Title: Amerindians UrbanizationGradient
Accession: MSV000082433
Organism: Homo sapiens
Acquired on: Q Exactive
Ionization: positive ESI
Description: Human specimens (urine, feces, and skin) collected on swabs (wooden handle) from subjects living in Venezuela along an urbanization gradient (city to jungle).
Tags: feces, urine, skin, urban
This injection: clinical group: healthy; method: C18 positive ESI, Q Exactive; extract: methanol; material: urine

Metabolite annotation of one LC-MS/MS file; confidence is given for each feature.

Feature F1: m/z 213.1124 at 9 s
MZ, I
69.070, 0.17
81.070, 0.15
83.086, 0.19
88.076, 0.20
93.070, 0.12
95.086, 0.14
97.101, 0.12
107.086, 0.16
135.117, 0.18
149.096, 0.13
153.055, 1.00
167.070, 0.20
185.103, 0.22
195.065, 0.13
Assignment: The ion is C11H17O4+. (p = 0.99).
Annotated peaks: 69.070 C5H9+; 81.070 C6H9+; 83.086 C6H11+; 93.070 C7H9+; 95.086 C7H11+; 97.101 C7H13+; 107.086 C8H11+; 135.117 C10H15+; 149.096 C10H13O+; 153.055 C8H9O3+; 167.070 C9H11O3+

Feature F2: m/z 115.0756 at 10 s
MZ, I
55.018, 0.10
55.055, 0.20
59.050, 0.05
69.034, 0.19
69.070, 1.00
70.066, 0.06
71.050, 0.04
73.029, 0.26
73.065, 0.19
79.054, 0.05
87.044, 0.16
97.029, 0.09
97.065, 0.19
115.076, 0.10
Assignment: Likely formula C6H10O2 ([M+H]+, ion C6H11O2+). Likely class: Lactones. (p = 0.97).
Annotated peaks: 55.018 C3H3O+; 55.055 C4H7+; 59.050 C3H7O+; 69.034 C4H5O+; 69.070 C5H9+; 71.050 C4H7O+; 73.029 C3H5O2+; 73.065 C4H9O+; 79.054 C6H7+; 87.044 C4H7O2+; 97.065 C6H9O+; 115.076 C6H11O2+ precursor

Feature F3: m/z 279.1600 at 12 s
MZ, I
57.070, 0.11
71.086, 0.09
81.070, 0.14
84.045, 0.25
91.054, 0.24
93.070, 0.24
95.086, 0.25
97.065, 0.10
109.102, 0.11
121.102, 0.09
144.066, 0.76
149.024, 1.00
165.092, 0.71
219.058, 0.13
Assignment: Likely formula C16H22O4 ([M+H]+, ion C16H23O4+). (p = 0.94).
Annotated peaks: 57.070 C4H9+; 71.086 C5H11+; 81.070 C6H9+; 91.054 C7H7+; 93.070 C7H9+; 95.086 C7H11+; 97.065 C6H9O+; 109.102 C8H13+; 121.102 C9H13+; 149.024 C8H5O3+; 165.092 C10H13O2+
Ranked candidates for C16H22O4 [M+H]+: alpha-Cehc, Cc1c(C)c2c(c(C)c1O)CCC(C)(CCC(=O)O)O2 (0.13); alpha-tocopheronolactone, Cc1c(C)c(O)c(CCC2(C)CCC(=O)O2)c(C)c1O (0.13); other (0.74)

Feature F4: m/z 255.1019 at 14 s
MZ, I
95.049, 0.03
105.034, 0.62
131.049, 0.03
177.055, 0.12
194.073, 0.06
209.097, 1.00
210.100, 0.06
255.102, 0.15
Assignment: Level 2: Ketoprofen | C16H14O3 | [M+H]+ | CC(C(=O)O)c1cccc(C(=O)c2ccccc2)c1.
Annotated peaks: 105.034 C7H5O+ benzoyl; 131.049 C9H7O+; 177.055 C10H9O3+ (piece *C(=O)c1cccc(C(C)C(=O)O)c1); 209.097 C15H13O+; 255.102 C16H15O3+ precursor

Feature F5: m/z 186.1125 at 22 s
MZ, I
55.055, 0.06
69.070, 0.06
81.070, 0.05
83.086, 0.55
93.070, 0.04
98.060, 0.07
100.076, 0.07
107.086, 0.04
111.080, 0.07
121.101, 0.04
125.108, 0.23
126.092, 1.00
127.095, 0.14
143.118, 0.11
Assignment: The ion is C9H16NO3+. (p = 0.99).
Annotated peaks: 55.055 C4H7+; 69.070 C5H9+; 81.070 C6H9+; 83.086 C6H11+; 98.060 C5H8NO+; 100.076 C5H10NO+; 107.086 C8H11+; 111.080 C7H11O+; 126.092 C7H12NO+
